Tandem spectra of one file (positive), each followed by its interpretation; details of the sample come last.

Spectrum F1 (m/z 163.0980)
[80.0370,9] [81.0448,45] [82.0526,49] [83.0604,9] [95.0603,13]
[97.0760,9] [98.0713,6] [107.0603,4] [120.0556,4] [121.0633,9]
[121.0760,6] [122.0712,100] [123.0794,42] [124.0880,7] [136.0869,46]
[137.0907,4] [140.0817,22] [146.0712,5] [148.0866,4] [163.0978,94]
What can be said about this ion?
The ion is C8H11N4+. Confidence 1.00. It comes off at 9.6 min.
Peak formulas, by exact mass: m/z 81.0448 C4H5N2+ loss of C4H6N2; m/z 83.0604 C4H7N2+ loss of C4H4N2; m/z 95.0603 C5H7N2+ loss of C3H4N2; m/z 97.0760 C5H9N2+ loss of C3H2N2; m/z 98.0713 C4H8N3+ loss of C4H3N; m/z 107.0603 C6H7N2+ loss of C2H4N2; m/z 121.0760 C7H9N2+ loss of CH2N2; m/z 122.0712 C6H8N3+ loss of C2H3N; m/z 123.0794 C6H9N3+•; m/z 124.0880 C6H10N3+ loss of C2HN; m/z 136.0869 C7H10N3+ loss of HCN; m/z 146.0712 C8H8N3+ loss of NH3; m/z 163.0978 C8H11N4+ (precursor)

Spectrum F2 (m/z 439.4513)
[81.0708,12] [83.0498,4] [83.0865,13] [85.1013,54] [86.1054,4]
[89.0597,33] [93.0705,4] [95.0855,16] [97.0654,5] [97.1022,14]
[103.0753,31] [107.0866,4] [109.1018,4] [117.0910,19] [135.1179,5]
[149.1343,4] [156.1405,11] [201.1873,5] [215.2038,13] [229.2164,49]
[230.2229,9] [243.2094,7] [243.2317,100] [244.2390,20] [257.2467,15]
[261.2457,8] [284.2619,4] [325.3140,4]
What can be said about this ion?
C29H59O2+; most likely C29H58O2 as [M+H]+. No structure assigned. Likely class: Fatty Acyls. Confidence 0.96. It comes off at 9.7 min.
Peak formulas, by exact mass: m/z 81.0708 C6H9+; m/z 83.0498 C5H7O+; m/z 83.0865 C6H11+; m/z 85.1013 C6H13+; m/z 93.0705 C7H9+; m/z 95.0855 C7H11+; m/z 97.0654 C6H9O+; m/z 97.1022 C7H13+; m/z 103.0753 C5H11O2+; m/z 109.1018 C8H13+; m/z 117.0910 C6H13O2+; m/z 229.2164 C14H29O2+; m/z 243.2317 C15H31O2+; m/z 257.2467 C16H33O2+
Candidates for C29H58O2 [M+H]+, with the chance of each: CCCCCCCCCCCCCCOC(=O)CCCCCCCCCCC(C)CC (in silico) (10%); tetradecyl pentadecanoate, CCCCCCCCCCCCCCOC(=O)CCCCCCCCCCCCCC (6%); none of these (84%)

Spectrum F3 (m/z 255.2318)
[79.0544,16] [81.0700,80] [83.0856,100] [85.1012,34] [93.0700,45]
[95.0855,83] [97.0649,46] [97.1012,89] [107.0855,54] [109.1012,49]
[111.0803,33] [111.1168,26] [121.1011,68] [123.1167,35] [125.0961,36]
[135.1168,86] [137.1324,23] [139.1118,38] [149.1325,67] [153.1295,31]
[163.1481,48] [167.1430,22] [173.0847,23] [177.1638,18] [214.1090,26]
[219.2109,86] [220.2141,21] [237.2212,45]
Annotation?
The ion is C16H31O2+. Confidence 1.00. It comes off at 9.7 min.
Peak formulas, by exact mass: m/z 79.0544 C6H7+; m/z 81.0700 C6H9+; m/z 83.0856 C6H11+; m/z 85.1012 C6H13+; m/z 93.0700 C7H9+; m/z 95.0855 C7H11+; m/z 97.0649 C6H9O+; m/z 97.1012 C7H13+; m/z 107.0855 C8H11+; m/z 109.1012 C8H13+; m/z 111.0803 C7H11O+; m/z 111.1168 C8H15+; m/z 125.0961 C8H13O+; m/z 137.1324 C10H17+; m/z 139.1118 C9H15O+; m/z 167.1430 C11H19O+ loss of C5H12O; m/z 177.1638 C13H21+ loss of C3H10O2; m/z 219.2109 C16H27+ loss of 2 H2O; m/z 237.2212 C16H29O+ loss of H2O

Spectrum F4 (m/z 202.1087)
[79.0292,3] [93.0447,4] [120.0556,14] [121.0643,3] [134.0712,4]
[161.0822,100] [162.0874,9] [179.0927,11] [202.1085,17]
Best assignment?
The ion is C10H12N5+. Confidence 0.99. It comes off at 9.6 min.
Peak formulas, by exact mass: m/z 93.0447 C5H5N2+; m/z 120.0556 C6H6N3+ loss of C4H6N2; m/z 134.0712 C7H8N3+ loss of C3H4N2; m/z 161.0822 C8H9N4+ loss of C2H3N; m/z 202.1085 C10H12N5+ (precursor)

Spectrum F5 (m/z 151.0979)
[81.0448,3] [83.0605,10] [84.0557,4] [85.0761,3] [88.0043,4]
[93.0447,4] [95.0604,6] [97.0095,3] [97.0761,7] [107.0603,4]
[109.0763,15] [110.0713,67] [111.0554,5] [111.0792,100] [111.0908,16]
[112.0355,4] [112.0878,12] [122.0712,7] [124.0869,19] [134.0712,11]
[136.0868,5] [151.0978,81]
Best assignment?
The ion is C7H11N4+. Confidence 0.99. It comes off at 9.6 min.
Peak formulas, by exact mass: m/z 83.0605 C4H7N2+ loss of C3H4N2; m/z 93.0447 C5H5N2+ loss of C2H6N2; m/z 95.0604 C5H7N2+ loss of C2H4N2; m/z 97.0761 C5H9N2+ loss of C2H2N2; m/z 107.0603 C6H7N2+ loss of CH4N2; m/z 109.0763 C6H9N2+ loss of CH2N2; m/z 110.0713 C5H8N3+ loss of C2H3N; m/z 111.0908 C6H11N2+ loss of CN2; m/z 112.0878 C5H10N3+ loss of C2HN; m/z 122.0712 C6H8N3+ loss of CH3N; m/z 124.0869 C6H10N3+ loss of HCN; m/z 134.0712 C7H8N3+ loss of NH3; m/z 151.0978 C7H11N4+ (precursor)

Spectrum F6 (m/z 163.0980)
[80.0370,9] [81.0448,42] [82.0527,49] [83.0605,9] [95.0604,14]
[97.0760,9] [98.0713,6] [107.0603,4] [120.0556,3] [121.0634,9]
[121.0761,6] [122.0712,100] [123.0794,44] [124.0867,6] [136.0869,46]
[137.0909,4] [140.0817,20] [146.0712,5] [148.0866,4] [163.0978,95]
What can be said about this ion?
The ion is C8H11N4+. Confidence 1.00. It comes off at 9.5 min.
Peak formulas, by exact mass: m/z 81.0448 C4H5N2+ loss of C4H6N2; m/z 83.0605 C4H7N2+ loss of C4H4N2; m/z 95.0604 C5H7N2+ loss of C3H4N2; m/z 97.0760 C5H9N2+ loss of C3H2N2; m/z 98.0713 C4H8N3+ loss of C4H3N; m/z 121.0761 C7H9N2+ loss of CH2N2; m/z 122.0712 C6H8N3+ loss of C2H3N; m/z 123.0794 C6H9N3+•; m/z 124.0867 C6H10N3+ loss of C2HN; m/z 136.0869 C7H10N3+ loss of HCN; m/z 146.0712 C8H8N3+ loss of NH3; m/z 163.0978 C8H11N4+ (precursor)

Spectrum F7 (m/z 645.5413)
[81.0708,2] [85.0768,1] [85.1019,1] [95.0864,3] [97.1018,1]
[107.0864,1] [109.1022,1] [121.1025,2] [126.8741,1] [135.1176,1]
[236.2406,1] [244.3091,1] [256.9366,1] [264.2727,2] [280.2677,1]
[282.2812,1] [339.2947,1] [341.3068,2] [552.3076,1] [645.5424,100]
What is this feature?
Best ion formula, uncertain: C39H74NaO5+. It comes off at 9.5 min.
Peak formulas, by exact mass: m/z 81.0708 C6H9+; m/z 85.1019 C6H13+; m/z 95.0864 C7H11+; m/z 97.1018 C7H13+; m/z 107.0864 C8H11+; m/z 109.1022 C8H13+; m/z 341.3068 C21H41O3+; m/z 645.5424 C39H74NaO5+ (precursor)

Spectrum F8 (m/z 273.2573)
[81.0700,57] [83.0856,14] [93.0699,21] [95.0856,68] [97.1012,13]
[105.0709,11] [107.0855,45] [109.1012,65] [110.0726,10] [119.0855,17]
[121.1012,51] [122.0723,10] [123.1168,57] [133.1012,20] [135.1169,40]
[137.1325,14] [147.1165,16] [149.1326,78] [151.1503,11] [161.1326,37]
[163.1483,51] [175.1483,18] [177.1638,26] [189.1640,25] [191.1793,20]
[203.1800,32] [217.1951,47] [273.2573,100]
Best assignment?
The ion is C20H33+. Confidence 1.00. It comes off at 9.5 min.
Peak formulas, by exact mass: m/z 81.0700 C6H9+; m/z 83.0856 C6H11+; m/z 93.0699 C7H9+; m/z 95.0856 C7H11+; m/z 97.1012 C7H13+; m/z 105.0709 C8H9+; m/z 107.0855 C8H11+; m/z 109.1012 C8H13+; m/z 119.0855 C9H11+; m/z 133.1012 C10H13+; m/z 137.1325 C10H17+; m/z 147.1165 C11H15+; m/z 149.1326 C11H17+; m/z 161.1326 C12H17+; m/z 163.1483 C12H19+; m/z 175.1483 C13H19+ loss of C7H14; m/z 177.1638 C13H21+ loss of C7H12; m/z 189.1640 C14H21+ loss of C6H12; m/z 191.1793 C14H23+ loss of C6H10; m/z 203.1800 C15H23+ loss of C5H10; m/z 217.1951 C16H25+ loss of C4H8; m/z 273.2573 C20H33+ (precursor)

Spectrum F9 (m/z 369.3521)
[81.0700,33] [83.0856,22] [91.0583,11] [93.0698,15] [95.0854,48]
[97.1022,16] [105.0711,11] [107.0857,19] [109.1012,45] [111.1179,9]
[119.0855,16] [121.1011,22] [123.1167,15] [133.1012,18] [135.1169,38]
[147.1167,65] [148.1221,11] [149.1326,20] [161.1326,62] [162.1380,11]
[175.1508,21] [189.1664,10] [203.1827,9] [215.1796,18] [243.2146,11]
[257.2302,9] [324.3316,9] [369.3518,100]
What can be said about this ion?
The ion is C27H45+. Likely class: Steroids and steroid derivatives. Confidence 1.00. It comes off at 9.7 min.
Peak formulas, by exact mass: m/z 81.0700 C6H9+; m/z 83.0856 C6H11+; m/z 93.0698 C7H9+; m/z 95.0854 C7H11+; m/z 97.1022 C7H13+; m/z 107.0857 C8H11+; m/z 109.1012 C8H13+; m/z 111.1179 C8H15+; m/z 119.0855 C9H11+; m/z 133.1012 C10H13+; m/z 147.1167 C11H15+; m/z 149.1326 C11H17+; m/z 161.1326 C12H17+; m/z 215.1796 C16H23+; m/z 369.3518 C27H45+ (precursor)

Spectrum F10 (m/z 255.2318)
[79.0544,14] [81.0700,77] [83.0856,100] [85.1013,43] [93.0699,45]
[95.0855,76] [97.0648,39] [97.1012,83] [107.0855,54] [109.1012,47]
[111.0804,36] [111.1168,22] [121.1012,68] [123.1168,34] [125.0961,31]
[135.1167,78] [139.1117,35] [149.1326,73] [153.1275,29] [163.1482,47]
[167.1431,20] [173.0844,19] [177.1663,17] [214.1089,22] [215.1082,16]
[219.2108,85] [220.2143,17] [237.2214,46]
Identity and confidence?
The ion is C16H31O2+. Likely class: Fatty Acyls. Confidence 1.00. It comes off at 9.6 min.
Peak formulas, by exact mass: m/z 79.0544 C6H7+; m/z 81.0700 C6H9+; m/z 83.0856 C6H11+; m/z 85.1013 C6H13+; m/z 93.0699 C7H9+; m/z 95.0855 C7H11+; m/z 97.0648 C6H9O+; m/z 97.1012 C7H13+; m/z 107.0855 C8H11+; m/z 109.1012 C8H13+; m/z 111.0804 C7H11O+; m/z 111.1168 C8H15+; m/z 125.0961 C8H13O+; m/z 139.1117 C9H15O+; m/z 153.1275 C10H17O+; m/z 167.1431 C11H19O+ loss of C5H12O; m/z 219.2108 C16H27+ loss of 2 H2O; m/z 237.2214 C16H29O+ loss of H2O

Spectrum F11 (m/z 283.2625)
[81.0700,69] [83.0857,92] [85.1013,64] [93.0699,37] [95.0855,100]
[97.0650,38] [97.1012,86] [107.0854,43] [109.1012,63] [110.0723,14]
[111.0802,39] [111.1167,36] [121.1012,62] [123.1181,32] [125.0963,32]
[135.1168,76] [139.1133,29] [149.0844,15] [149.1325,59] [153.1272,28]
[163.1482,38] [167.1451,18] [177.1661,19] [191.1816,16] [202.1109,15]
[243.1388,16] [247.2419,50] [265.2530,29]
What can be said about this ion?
The ion is C18H35O2+. Confidence 1.00. It comes off at 9.5 min.
Peak formulas, by exact mass: m/z 81.0700 C6H9+; m/z 83.0857 C6H11+; m/z 85.1013 C6H13+; m/z 93.0699 C7H9+; m/z 95.0855 C7H11+; m/z 97.0650 C6H9O+; m/z 97.1012 C7H13+; m/z 107.0854 C8H11+; m/z 109.1012 C8H13+; m/z 111.0802 C7H11O+; m/z 111.1167 C8H15+; m/z 125.0963 C8H13O+; m/z 149.1325 C11H17+; m/z 153.1272 C10H17O+; m/z 247.2419 C18H31+ loss of 2 H2O; m/z 265.2530 C18H33O+ loss of H2O

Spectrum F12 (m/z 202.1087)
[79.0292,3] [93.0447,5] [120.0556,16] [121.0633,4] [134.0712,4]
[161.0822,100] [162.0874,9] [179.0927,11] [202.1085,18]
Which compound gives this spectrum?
The ion is C10H12N5+. Confidence 0.99. It comes off at 9.7 min.
Peak formulas, by exact mass: m/z 93.0447 C5H5N2+; m/z 120.0556 C6H6N3+ loss of C4H6N2; m/z 134.0712 C7H8N3+ loss of C3H4N2; m/z 161.0822 C8H9N4+ loss of C2H3N; m/z 202.1085 C10H12N5+ (precursor)

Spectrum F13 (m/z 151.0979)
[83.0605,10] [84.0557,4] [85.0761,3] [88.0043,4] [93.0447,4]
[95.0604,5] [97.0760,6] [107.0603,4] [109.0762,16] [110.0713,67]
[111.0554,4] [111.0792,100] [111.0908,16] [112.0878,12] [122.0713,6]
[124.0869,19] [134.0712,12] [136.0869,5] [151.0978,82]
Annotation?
The ion is C7H11N4+. Confidence 0.99. It comes off at 9.5 min.
Peak formulas, by exact mass: m/z 83.0605 C4H7N2+ loss of C3H4N2; m/z 84.0557 C3H6N3+ loss of C4H5N; m/z 93.0447 C5H5N2+ loss of C2H6N2; m/z 95.0604 C5H7N2+ loss of C2H4N2; m/z 97.0760 C5H9N2+ loss of C2H2N2; m/z 107.0603 C6H7N2+ loss of CH4N2; m/z 109.0762 C6H9N2+ loss of CH2N2; m/z 110.0713 C5H8N3+ loss of C2H3N; m/z 111.0908 C6H11N2+ loss of CN2; m/z 112.0878 C5H10N3+ loss of C2HN; m/z 122.0713 C6H8N3+ loss of CH3N; m/z 124.0869 C6H10N3+ loss of HCN; m/z 134.0712 C7H8N3+ loss of NH3; m/z 151.0978 C7H11N4+ (precursor)

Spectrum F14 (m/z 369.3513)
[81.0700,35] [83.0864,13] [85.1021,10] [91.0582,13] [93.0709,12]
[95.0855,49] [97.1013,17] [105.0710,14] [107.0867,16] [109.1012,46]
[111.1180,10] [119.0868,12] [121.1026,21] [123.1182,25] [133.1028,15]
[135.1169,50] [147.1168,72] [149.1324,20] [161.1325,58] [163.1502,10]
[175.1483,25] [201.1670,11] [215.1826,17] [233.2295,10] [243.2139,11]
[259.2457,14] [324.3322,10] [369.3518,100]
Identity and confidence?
The ion is C27H45+. Confidence 1.00. It comes off at 9.6 min.
Peak formulas, by exact mass: m/z 81.0700 C6H9+; m/z 83.0864 C6H11+; m/z 85.1021 C6H13+; m/z 93.0709 C7H9+; m/z 95.0855 C7H11+; m/z 97.1013 C7H13+; m/z 109.1012 C8H13+; m/z 147.1168 C11H15+; m/z 149.1324 C11H17+; m/z 161.1325 C12H17+; m/z 175.1483 C13H19+; m/z 369.3518 C27H45+ (precursor)

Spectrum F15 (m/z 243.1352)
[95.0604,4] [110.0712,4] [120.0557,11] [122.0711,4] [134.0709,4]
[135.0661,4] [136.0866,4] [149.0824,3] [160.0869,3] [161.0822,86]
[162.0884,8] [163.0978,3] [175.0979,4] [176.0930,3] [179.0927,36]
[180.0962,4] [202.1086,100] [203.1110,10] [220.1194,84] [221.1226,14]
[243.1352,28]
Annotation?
The ion is C12H15N6+. Another ion of the same compound would help confirm this. Confidence 0.97. It comes off at 9.5 min.
Peak formulas, by exact mass: m/z 110.0712 C5H8N3+; m/z 120.0557 C6H6N3+; m/z 122.0711 C6H8N3+; m/z 134.0709 C7H8N3+; m/z 136.0866 C7H10N3+; m/z 161.0822 C8H9N4+ loss of C4H6N2; m/z 175.0979 C9H11N4+ loss of C3H4N2; m/z 202.1086 C10H12N5+ loss of C2H3N; m/z 243.1352 C12H15N6+ (precursor)

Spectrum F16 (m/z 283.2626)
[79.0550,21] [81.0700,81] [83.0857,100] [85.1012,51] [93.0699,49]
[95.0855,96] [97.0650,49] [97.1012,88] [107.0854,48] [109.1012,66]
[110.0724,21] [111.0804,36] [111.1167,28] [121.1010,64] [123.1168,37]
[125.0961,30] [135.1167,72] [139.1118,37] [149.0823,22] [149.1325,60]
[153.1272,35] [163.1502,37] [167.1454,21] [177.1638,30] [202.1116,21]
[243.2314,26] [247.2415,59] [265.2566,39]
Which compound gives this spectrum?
The ion is C18H35O2+. Confidence 1.00. It comes off at 9.6 min.
Peak formulas, by exact mass: m/z 79.0550 C6H7+; m/z 81.0700 C6H9+; m/z 83.0857 C6H11+; m/z 85.1012 C6H13+; m/z 93.0699 C7H9+; m/z 95.0855 C7H11+; m/z 97.0650 C6H9O+; m/z 97.1012 C7H13+; m/z 107.0854 C8H11+; m/z 109.1012 C8H13+; m/z 111.0804 C7H11O+; m/z 111.1167 C8H15+; m/z 125.0961 C8H13O+; m/z 139.1118 C9H15O+; m/z 149.1325 C11H17+; m/z 153.1272 C10H17O+; m/z 243.2314 C15H31O2+ loss of C3H4; m/z 247.2415 C18H31+ loss of 2 H2O

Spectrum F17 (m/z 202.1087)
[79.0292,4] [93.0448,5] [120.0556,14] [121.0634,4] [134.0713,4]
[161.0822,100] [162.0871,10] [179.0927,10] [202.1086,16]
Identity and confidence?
The ion is C10H12N5+. Confidence 0.99. It comes off at 9.5 min.
Peak formulas, by exact mass: m/z 93.0448 C5H5N2+; m/z 120.0556 C6H6N3+ loss of C4H6N2; m/z 161.0822 C8H9N4+ loss of C2H3N; m/z 202.1086 C10H12N5+ (precursor)

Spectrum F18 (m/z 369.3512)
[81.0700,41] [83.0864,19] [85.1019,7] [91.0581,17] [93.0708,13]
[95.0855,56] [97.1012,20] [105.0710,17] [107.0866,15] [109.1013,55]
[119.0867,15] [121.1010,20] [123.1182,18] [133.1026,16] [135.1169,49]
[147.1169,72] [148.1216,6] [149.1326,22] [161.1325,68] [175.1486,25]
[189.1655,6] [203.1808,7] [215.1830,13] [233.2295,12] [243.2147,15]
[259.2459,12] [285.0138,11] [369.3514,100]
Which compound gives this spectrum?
The ion is C27H45+. Likely class: Steroids and steroid derivatives. Confidence 1.00. It comes off at 9.5 min.
Peak formulas, by exact mass: m/z 81.0700 C6H9+; m/z 83.0864 C6H11+; m/z 85.1019 C6H13+; m/z 93.0708 C7H9+; m/z 95.0855 C7H11+; m/z 97.1012 C7H13+; m/z 107.0866 C8H11+; m/z 109.1013 C8H13+; m/z 147.1169 C11H15+; m/z 149.1326 C11H17+; m/z 161.1325 C12H17+; m/z 175.1486 C13H19+; m/z 203.1808 C15H23+; m/z 369.3514 C27H45+ (precursor)

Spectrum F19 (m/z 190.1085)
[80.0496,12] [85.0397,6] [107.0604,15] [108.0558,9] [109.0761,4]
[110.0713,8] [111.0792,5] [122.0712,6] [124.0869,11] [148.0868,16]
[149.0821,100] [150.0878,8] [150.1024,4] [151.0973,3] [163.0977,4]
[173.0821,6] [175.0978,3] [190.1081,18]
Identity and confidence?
The ion is C9H12N5+. Confidence 0.97. It comes off at 9.7 min.
Peak formulas, by exact mass: m/z 80.0496 C5H6N+; m/z 107.0604 C6H7N2+ loss of C3H5N3; m/z 108.0558 C5H6N3+ loss of C4H6N2; m/z 109.0761 C6H9N2+ loss of C3H3N3; m/z 110.0713 C5H8N3+ loss of C4H4N2; m/z 122.0712 C6H8N3+ loss of C3H4N2; m/z 124.0869 C6H10N3+ loss of C3H2N2; m/z 148.0868 C8H10N3+ loss of CH2N2; m/z 149.0821 C7H9N4+ loss of C2H3N; m/z 163.0977 C8H11N4+ loss of HCN; m/z 173.0821 C9H9N4+ loss of NH3; m/z 190.1081 C9H12N5+ (precursor)

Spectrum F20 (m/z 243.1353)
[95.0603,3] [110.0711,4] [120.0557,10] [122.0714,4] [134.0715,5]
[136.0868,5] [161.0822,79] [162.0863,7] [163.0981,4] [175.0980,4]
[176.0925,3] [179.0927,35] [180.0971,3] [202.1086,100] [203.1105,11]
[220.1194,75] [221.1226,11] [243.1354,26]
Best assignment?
The ion is C12H15N6+. Another ion of the same compound would help confirm this. Confidence 0.97. It comes off at 9.6 min.
Peak formulas, by exact mass: m/z 120.0557 C6H6N3+; m/z 134.0715 C7H8N3+; m/z 136.0868 C7H10N3+; m/z 161.0822 C8H9N4+ loss of C4H6N2; m/z 175.0980 C9H11N4+ loss of C3H4N2; m/z 202.1086 C10H12N5+ loss of C2H3N; m/z 243.1354 C12H15N6+ (precursor)

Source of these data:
The study covers: Homo sapiens, Propionibacterium acnes
MS platform: Q Exactive
Preparation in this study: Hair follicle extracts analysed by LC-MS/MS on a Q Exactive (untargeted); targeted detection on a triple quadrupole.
Study: hair follicles propimycin detection
Repository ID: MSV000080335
